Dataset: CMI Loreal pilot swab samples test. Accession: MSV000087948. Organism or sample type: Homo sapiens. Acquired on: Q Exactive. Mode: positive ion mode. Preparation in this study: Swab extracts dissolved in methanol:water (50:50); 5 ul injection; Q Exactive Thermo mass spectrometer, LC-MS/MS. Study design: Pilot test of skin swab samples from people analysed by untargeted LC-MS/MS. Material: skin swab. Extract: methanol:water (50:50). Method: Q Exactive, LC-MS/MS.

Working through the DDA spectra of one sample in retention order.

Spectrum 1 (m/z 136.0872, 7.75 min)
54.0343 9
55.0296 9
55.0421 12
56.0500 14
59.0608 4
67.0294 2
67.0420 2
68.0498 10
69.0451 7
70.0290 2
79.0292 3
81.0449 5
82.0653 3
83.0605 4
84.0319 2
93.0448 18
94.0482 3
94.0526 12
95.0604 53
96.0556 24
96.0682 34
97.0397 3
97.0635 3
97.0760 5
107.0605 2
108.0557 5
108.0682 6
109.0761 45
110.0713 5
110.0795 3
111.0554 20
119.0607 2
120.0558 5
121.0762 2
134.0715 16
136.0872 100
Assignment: Composition C7H10N3+; not identified further. (p = 0.94).
Peak assignments: 54.0343: C3H4N+ loss of C4H6N2 | 55.0296: C2H3N2+ loss of C5H7N | 56.0500: C3H6N+ loss of C4H4N2 | 59.0608: C2H7N2+ loss of C5H3N | 67.0294: C3H3N2+ loss of C4H7N | 68.0498: C4H6N+ loss of C3H4N2 | 69.0451: C3H5N2+ loss of C4H5N | 79.0292: C4H3N2+ loss of C3H7N | 81.0449: C4H5N2+ loss of C3H5N | 82.0653: C5H8N+ loss of C2H2N2 | 83.0605: C4H7N2+ loss of C3H3N | 93.0448: C5H5N2+ loss of C2H5N | 94.0526: C5H6N2+• | 95.0604: C5H7N2+ loss of C2H3N | 96.0556: C4H6N3+ loss of C3H4 | 97.0760: C5H9N2+ loss of C2HN | 108.0557: C5H6N3+ loss of C2H4 | 108.0682: C6H8N2+• | 109.0761: C6H9N2+ loss of HCN | 110.0713: C5H8N3+ loss of C2H2 | 119.0607: C7H7N2+ loss of NH3 | 120.0558: C6H6N3+ loss of CH4 | 136.0872: C7H10N3+ precursor

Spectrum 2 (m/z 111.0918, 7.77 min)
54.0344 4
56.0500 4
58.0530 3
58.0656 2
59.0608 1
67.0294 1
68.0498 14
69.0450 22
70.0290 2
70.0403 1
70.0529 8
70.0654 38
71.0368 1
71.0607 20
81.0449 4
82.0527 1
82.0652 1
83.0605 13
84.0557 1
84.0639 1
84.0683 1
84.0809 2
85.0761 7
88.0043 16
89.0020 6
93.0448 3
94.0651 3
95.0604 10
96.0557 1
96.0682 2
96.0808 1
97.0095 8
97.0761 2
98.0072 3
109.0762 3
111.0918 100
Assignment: Composition C6H11N2+; not identified further. (p = 1.00).
Peak assignments: 54.0344: C3H4N+ loss of C3H7N | 56.0500: C3H6N+ loss of C3H5N | 58.0656: C3H8N+ loss of C3H3N | 68.0498: C4H6N+ loss of C2H5N | 69.0450: C3H5N2+ loss of C3H6 | 70.0654: C4H8N+ loss of C2H3N | 71.0607: C3H7N2+ loss of C3H4 | 81.0449: C4H5N2+ loss of C2H6 | 83.0605: C4H7N2+ loss of C2H4 | 84.0809: C5H10N+ loss of HCN | 85.0761: C4H9N2+ loss of C2H2 | 94.0651: C6H8N+ loss of NH3 | 95.0604: C5H7N2+ loss of CH4 | 97.0761: C5H9N2+ loss of CH2 | 111.0918: C6H11N2+ precursor

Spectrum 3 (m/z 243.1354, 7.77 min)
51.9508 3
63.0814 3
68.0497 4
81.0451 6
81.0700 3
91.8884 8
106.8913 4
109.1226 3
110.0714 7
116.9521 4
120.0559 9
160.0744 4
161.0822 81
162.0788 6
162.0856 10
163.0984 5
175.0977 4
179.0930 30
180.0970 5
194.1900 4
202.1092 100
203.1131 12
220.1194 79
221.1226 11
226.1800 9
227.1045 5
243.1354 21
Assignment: Composition C12H15N6+; not identified further. Another ion of the same compound would help confirm this. (p = 0.97).
Peak assignments: 68.0497: C4H6N+ | 81.0451: C4H5N2+ | 110.0714: C5H8N3+ | 120.0559: C6H6N3+ | 161.0822: C8H9N4+ loss of C4H6N2 | 163.0984: C8H11N4+ loss of C4H4N2 | 202.1092: C10H12N5+ loss of C2H3N | 227.1045: C11H11N6+ loss of CH4 | 243.1354: C12H15N6+ precursor

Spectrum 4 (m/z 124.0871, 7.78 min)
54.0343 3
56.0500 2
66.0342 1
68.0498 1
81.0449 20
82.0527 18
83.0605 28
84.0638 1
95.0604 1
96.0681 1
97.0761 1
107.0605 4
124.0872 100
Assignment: Composition C6H10N3+; not identified further. (p = 1.00).
Peak assignments: 54.0343: C3H4N+ loss of C3H6N2 | 56.0500: C3H6N+ loss of C3H4N2 | 68.0498: C4H6N+ loss of C2H4N2 | 81.0449: C4H5N2+ loss of C2H5N | 83.0605: C4H7N2+ loss of C2H3N | 95.0604: C5H7N2+ loss of CH3N | 97.0761: C5H9N2+ loss of HCN | 107.0605: C6H7N2+ loss of NH3 | 124.0872: C6H10N3+ precursor

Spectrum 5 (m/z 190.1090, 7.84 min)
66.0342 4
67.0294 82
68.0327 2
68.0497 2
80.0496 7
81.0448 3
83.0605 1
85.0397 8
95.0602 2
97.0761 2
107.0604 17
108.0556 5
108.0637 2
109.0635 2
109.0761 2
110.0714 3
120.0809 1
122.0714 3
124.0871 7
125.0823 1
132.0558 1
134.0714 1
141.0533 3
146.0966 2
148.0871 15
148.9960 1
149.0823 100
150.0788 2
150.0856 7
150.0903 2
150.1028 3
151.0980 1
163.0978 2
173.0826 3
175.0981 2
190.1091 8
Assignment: Composition C9H12N5+; not identified further. (p = 0.99).
Peak assignments: 67.0294: C3H3N2+ | 80.0496: C5H6N+ | 107.0604: C6H7N2+ loss of C3H5N3 | 108.0556: C5H6N3+ loss of C4H6N2 | 124.0871: C6H10N3+ loss of C3H2N2 | 148.0871: C8H10N3+ loss of CH2N2 | 149.0823: C7H9N4+ loss of C2H3N | 190.1091: C9H12N5+ precursor

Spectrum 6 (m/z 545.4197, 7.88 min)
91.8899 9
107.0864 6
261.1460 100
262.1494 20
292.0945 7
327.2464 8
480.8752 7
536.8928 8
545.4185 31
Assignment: Not annotated.

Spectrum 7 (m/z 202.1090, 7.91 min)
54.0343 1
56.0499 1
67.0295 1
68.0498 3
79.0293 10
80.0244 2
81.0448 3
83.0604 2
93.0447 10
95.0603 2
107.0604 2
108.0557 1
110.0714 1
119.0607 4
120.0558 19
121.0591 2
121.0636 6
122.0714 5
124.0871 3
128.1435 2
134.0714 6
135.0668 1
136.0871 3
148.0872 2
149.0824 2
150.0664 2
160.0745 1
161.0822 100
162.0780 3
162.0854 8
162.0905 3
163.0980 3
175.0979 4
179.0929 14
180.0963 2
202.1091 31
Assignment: Composition C10H12N5+; not identified further. (p = 0.99).
Peak assignments: 79.0293: C4H3N2+ | 93.0447: C5H5N2+ | 120.0558: C6H6N3+ loss of C4H6N2 | 122.0714: C6H8N3+ loss of C4H4N2 | 134.0714: C7H8N3+ loss of C3H4N2 | 161.0822: C8H9N4+ loss of C2H3N | 202.1091: C10H12N5+ precursor

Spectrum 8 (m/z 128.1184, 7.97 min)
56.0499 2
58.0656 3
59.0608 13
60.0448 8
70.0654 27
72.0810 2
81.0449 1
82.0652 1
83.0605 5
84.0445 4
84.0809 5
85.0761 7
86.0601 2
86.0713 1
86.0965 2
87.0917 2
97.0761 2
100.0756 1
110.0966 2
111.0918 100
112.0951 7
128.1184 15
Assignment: Composition C6H14N3+; not identified further. (p = 1.00).
Peak assignments: 59.0608: C2H7N2+ loss of C4H7N | 70.0654: C4H8N+ loss of C2H6N2 | 83.0605: C4H7N2+ loss of C2H7N | 84.0809: C5H10N+ loss of CH4N2 | 85.0761: C4H9N2+ loss of C2H5N | 111.0918: C6H11N2+ loss of NH3 | 128.1184: C6H14N3+ precursor
Chance of each structure for C6H13N3 [M+H]+: 2-(2-methyl-4,5-dihydroimidazol-1-yl)ethanamine, CC1=NCCN1CCN (0.10) | not listed (0.90)

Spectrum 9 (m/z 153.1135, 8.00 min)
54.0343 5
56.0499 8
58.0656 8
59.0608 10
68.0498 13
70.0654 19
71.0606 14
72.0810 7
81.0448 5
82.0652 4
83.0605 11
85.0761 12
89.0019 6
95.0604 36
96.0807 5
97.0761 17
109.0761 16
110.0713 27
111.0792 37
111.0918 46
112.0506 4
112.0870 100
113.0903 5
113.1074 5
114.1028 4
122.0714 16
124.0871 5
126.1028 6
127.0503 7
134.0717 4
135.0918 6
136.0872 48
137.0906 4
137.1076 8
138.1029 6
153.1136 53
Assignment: Composition C7H13N4+; not identified further. (p = 1.00).
Peak assignments: 54.0343: C3H4N+ loss of C4H9N3 | 56.0499: C3H6N+ loss of C4H7N3 | 58.0656: C3H8N+ loss of C4H5N3 | 59.0608: C2H7N2+ loss of C5H6N2 | 68.0498: C4H6N+ loss of C3H7N3 | 70.0654: C4H8N+ loss of C3H5N3 | 71.0606: C3H7N2+ loss of C4H6N2 | 72.0810: C4H10N+ loss of C3H3N3 | 81.0448: C4H5N2+ loss of C3H8N2 | 82.0652: C5H8N+ loss of C2H5N3 | 83.0605: C4H7N2+ loss of C3H6N2 | 85.0761: C4H9N2+ loss of C3H4N2 | 95.0604: C5H7N2+ loss of C2H6N2 | 96.0807: C6H10N+ loss of CH3N3 | 97.0761: C5H9N2+ loss of C2H4N2 | 109.0761: C6H9N2+ loss of CH4N2 | 110.0713: C5H8N3+ loss of C2H5N | 111.0918: C6H11N2+ loss of CH2N2 | 112.0870: C5H10N3+ loss of C2H3N | 113.1074: C6H13N2+ loss of CN2 | 114.1028: C5H12N3+ loss of C2HN | 122.0714: C6H8N3+ loss of CH5N | 124.0871: C6H10N3+ loss of CH3N | 126.1028: C6H12N3+ loss of HCN | 136.0872: C7H10N3+ loss of NH3 | 153.1136: C7H13N4+ precursor

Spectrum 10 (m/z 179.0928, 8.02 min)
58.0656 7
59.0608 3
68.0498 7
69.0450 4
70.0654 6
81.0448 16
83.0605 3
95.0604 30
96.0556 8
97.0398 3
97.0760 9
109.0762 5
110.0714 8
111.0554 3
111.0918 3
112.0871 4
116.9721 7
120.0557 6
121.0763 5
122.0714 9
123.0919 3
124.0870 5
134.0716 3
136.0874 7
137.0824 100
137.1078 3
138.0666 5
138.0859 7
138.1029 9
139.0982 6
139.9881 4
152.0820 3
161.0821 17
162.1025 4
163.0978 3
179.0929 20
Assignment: Composition C8H11N4O+; not identified further. (p = 0.96).
Peak assignments: 58.0656: C3H8N+ | 68.0498: C4H6N+ | 70.0654: C4H8N+ | 81.0448: C4H5N2+ loss of C4H6N2O | 95.0604: C5H7N2+ loss of C3H4N2O | 96.0556: C4H6N3+ loss of C4H5NO | 97.0760: C5H9N2+ loss of C3H2N2O | 109.0762: C6H9N2+ loss of C2H2N2O | 110.0714: C5H8N3+ loss of C3H3NO | 112.0871: C5H10N3+ loss of C3HNO | 120.0557: C6H6N3+ loss of C2H5NO | 121.0763: C7H9N2+ loss of CH2N2O | 122.0714: C6H8N3+ loss of C2H3NO | 124.0870: C6H10N3+ loss of C2HNO | 136.0874: C7H10N3+ loss of HNCO | 137.0824: C6H9N4+ loss of C2H2O | 138.0666: C6H8N3O+ loss of C2H3N | 161.0821: C8H9N4+ loss of H2O | 179.0929: C8H11N4O+ precursor

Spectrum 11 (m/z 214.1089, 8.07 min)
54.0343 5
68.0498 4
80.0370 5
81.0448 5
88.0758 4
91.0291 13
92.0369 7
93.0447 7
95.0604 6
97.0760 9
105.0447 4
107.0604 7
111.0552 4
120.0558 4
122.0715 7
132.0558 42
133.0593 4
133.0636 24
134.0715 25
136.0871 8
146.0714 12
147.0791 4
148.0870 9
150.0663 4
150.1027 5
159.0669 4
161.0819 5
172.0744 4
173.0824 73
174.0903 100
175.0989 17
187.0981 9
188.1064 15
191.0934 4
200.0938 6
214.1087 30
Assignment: Composition C11H12N5+; not identified further. (p = 0.96).
Peak assignments: 54.0343: C3H4N+ | 68.0498: C4H6N+ | 81.0448: C4H5N2+ | 91.0291: C5H3N2+ | 93.0447: C5H5N2+ | 95.0604: C5H7N2+ | 97.0760: C5H9N2+ | 107.0604: C6H7N2+ | 122.0715: C6H8N3+ loss of C5H4N2 | 132.0558: C7H6N3+ loss of C4H6N2 | 133.0636: C7H7N3+• | 134.0715: C7H8N3+ loss of C4H4N2 | 136.0871: C7H10N3+ loss of C4H2N2 | 146.0714: C8H8N3+ loss of C3H4N2 | 148.0870: C8H10N3+ loss of C3H2N2 | 159.0669: C8H7N4+ loss of C3H5N | 161.0819: C8H9N4+ loss of C3H3N | 173.0824: C9H9N4+ loss of C2H3N | 174.0903: C9H10N4+• | 175.0989: C9H11N4+ loss of C2HN | 187.0981: C10H11N4+ loss of HCN | 188.1064: C10H12N4+• | 200.0938: C10H10N5+ loss of CH2 | 214.1087: C11H12N5+ precursor

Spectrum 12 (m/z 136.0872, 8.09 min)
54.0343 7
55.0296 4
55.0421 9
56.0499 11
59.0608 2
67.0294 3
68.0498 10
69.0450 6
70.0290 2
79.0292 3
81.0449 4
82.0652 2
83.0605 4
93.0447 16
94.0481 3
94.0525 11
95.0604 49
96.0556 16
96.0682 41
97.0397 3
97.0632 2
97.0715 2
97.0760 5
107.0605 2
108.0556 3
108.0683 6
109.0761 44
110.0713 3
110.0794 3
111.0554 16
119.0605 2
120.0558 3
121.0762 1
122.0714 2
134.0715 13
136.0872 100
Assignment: Composition C7H10N3+; not identified further. (p = 0.94).
Peak assignments: 54.0343: C3H4N+ loss of C4H6N2 | 55.0296: C2H3N2+ loss of C5H7N | 56.0499: C3H6N+ loss of C4H4N2 | 67.0294: C3H3N2+ loss of C4H7N | 68.0498: C4H6N+ loss of C3H4N2 | 69.0450: C3H5N2+ loss of C4H5N | 79.0292: C4H3N2+ loss of C3H7N | 81.0449: C4H5N2+ loss of C3H5N | 83.0605: C4H7N2+ loss of C3H3N | 93.0447: C5H5N2+ loss of C2H5N | 94.0525: C5H6N2+• | 95.0604: C5H7N2+ loss of C2H3N | 96.0556: C4H6N3+ loss of C3H4 | 97.0760: C5H9N2+ loss of C2HN | 108.0556: C5H6N3+ loss of C2H4 | 108.0683: C6H8N2+• | 109.0761: C6H9N2+ loss of HCN | 110.0713: C5H8N3+ loss of C2H2 | 120.0558: C6H6N3+ loss of CH4 | 122.0714: C6H8N3+ loss of CH2 | 136.0872: C7H10N3+ precursor

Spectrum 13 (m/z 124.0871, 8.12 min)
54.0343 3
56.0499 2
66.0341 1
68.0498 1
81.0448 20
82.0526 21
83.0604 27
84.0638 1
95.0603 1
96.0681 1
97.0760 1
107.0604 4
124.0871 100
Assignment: Composition C6H10N3+; not identified further. (p = 1.00).
Peak assignments: 54.0343: C3H4N+ loss of C3H6N2 | 56.0499: C3H6N+ loss of C3H4N2 | 68.0498: C4H6N+ loss of C2H4N2 | 81.0448: C4H5N2+ loss of C2H5N | 83.0604: C4H7N2+ loss of C2H3N | 97.0760: C5H9N2+ loss of HCN | 107.0604: C6H7N2+ loss of NH3 | 124.0871: C6H10N3+ precursor

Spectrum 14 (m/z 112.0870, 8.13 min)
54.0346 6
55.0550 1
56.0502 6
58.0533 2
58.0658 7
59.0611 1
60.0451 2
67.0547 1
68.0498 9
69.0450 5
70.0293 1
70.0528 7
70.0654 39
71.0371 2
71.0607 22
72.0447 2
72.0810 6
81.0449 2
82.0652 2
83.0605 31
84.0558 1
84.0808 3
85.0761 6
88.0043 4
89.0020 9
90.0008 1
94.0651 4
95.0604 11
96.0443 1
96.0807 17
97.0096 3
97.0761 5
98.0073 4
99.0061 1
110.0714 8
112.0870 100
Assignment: Composition C5H10N3+; not identified further. (p = 1.00).
Peak assignments: 54.0346: C3H4N+ loss of C2H6N2 | 56.0502: C3H6N+ loss of C2H4N2 | 58.0658: C3H8N+ loss of C2H2N2 | 68.0498: C4H6N+ loss of CH4N2 | 69.0450: C3H5N2+ loss of C2H5N | 70.0654: C4H8N+ loss of CH2N2 | 71.0607: C3H7N2+ loss of C2H3N | 72.0810: C4H10N+ loss of CN2 | 81.0449: C4H5N2+ loss of CH5N | 83.0605: C4H7N2+ loss of CH3N | 85.0761: C4H9N2+ loss of HCN | 95.0604: C5H7N2+ loss of NH3 | 112.0870: C5H10N3+ precursor

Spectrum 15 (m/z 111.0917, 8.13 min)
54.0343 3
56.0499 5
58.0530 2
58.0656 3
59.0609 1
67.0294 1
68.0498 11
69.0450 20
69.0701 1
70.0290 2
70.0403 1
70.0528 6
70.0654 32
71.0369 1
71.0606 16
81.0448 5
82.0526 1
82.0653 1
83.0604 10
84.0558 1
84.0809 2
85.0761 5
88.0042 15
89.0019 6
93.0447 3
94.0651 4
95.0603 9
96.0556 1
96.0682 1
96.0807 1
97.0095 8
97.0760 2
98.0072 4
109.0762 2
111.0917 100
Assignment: Composition C6H11N2+; not identified further. (p = 1.00).
Peak assignments: 54.0343: C3H4N+ loss of C3H7N | 56.0499: C3H6N+ loss of C3H5N | 58.0656: C3H8N+ loss of C3H3N | 68.0498: C4H6N+ loss of C2H5N | 69.0450: C3H5N2+ loss of C3H6 | 70.0654: C4H8N+ loss of C2H3N | 71.0606: C3H7N2+ loss of C3H4 | 81.0448: C4H5N2+ loss of C2H6 | 82.0653: C5H8N+ loss of CH3N | 83.0604: C4H7N2+ loss of C2H4 | 84.0809: C5H10N+ loss of HCN | 85.0761: C4H9N2+ loss of C2H2 | 94.0651: C6H8N+ loss of NH3 | 95.0603: C5H7N2+ loss of CH4 | 97.0760: C5H9N2+ loss of CH2 | 111.0917: C6H11N2+ precursor

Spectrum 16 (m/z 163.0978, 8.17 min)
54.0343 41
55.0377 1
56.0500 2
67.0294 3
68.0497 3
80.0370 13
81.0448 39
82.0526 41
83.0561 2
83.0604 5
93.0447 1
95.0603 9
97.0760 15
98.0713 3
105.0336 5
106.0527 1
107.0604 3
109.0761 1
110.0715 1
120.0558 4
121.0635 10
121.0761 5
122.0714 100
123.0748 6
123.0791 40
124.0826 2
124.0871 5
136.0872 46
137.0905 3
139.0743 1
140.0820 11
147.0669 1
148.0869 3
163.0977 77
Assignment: Composition C8H11N4+; not identified further. (p = 1.00).
Peak assignments: 54.0343: C3H4N+ | 80.0370: C4H4N2+• | 81.0448: C4H5N2+ loss of C4H6N2 | 83.0604: C4H7N2+ loss of C4H4N2 | 95.0603: C5H7N2+ loss of C3H4N2 | 97.0760: C5H9N2+ loss of C3H2N2 | 121.0635: C6H7N3+• | 121.0761: C7H9N2+ loss of CH2N2 | 122.0714: C6H8N3+ loss of C2H3N | 123.0791: C6H9N3+• | 124.0871: C6H10N3+ loss of C2HN | 136.0872: C7H10N3+ loss of HCN | 163.0977: C8H11N4+ precursor

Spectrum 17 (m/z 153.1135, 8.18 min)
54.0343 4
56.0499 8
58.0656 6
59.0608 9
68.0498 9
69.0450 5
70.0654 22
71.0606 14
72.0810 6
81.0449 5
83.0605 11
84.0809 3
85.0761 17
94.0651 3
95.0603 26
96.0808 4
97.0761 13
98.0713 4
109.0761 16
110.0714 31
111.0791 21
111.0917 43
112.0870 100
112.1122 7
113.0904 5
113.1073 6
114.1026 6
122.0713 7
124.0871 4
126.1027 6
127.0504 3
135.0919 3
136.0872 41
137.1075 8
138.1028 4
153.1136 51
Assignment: Composition C7H13N4+; not identified further. (p = 1.00).
Peak assignments: 56.0499: C3H6N+ loss of C4H7N3 | 58.0656: C3H8N+ loss of C4H5N3 | 59.0608: C2H7N2+ loss of C5H6N2 | 68.0498: C4H6N+ loss of C3H7N3 | 69.0450: C3H5N2+ loss of C4H8N2 | 70.0654: C4H8N+ loss of C3H5N3 | 71.0606: C3H7N2+ loss of C4H6N2 | 72.0810: C4H10N+ loss of C3H3N3 | 81.0449: C4H5N2+ loss of C3H8N2 | 83.0605: C4H7N2+ loss of C3H6N2 | 85.0761: C4H9N2+ loss of C3H4N2 | 95.0603: C5H7N2+ loss of C2H6N2 | 96.0808: C6H10N+ loss of CH3N3 | 97.0761: C5H9N2+ loss of C2H4N2 | 109.0761: C6H9N2+ loss of CH4N2 | 110.0714: C5H8N3+ loss of C2H5N | 111.0917: C6H11N2+ loss of CH2N2 | 112.0870: C5H10N3+ loss of C2H3N | 113.1073: C6H13N2+ loss of CN2 | 114.1026: C5H12N3+ loss of C2HN | 122.0713: C6H8N3+ loss of CH5N | 126.1027: C6H12N3+ loss of HCN | 136.0872: C7H10N3+ loss of NH3 | 153.1136: C7H13N4+ precursor

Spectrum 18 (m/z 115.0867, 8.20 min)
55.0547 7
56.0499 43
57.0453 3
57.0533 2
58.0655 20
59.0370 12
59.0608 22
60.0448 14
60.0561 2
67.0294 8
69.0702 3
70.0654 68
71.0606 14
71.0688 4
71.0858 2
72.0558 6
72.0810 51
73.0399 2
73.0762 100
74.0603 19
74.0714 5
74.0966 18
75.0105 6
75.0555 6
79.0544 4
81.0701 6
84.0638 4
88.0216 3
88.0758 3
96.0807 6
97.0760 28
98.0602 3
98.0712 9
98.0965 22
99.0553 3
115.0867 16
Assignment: C5H11N2O+; most likely C5H10N2O as [M+H]+. No structure assigned. (p = 0.89).
Peak assignments: 55.0547: C4H7+ loss of CH4N2O | 56.0499: C3H6N+ loss of C2H5NO | 58.0655: C3H8N+ loss of C2H3NO | 59.0608: C2H7N2+ loss of C3H4O | 60.0448: C2H6NO+ loss of C3H5N | 67.0294: C3H3N2+ loss of C2H8O | 70.0654: C4H8N+ loss of CH3NO | 71.0606: C3H7N2+ loss of C2H4O | 72.0810: C4H10N+ loss of HNCO | 73.0762: C3H9N2+ loss of C2H2O | 74.0603: C3H8NO+ loss of C2H3N | 75.0555: C2H7N2O+ loss of C3H4 | 97.0760: C5H9N2+ loss of H2O | 115.0867: C5H11N2O+ precursor
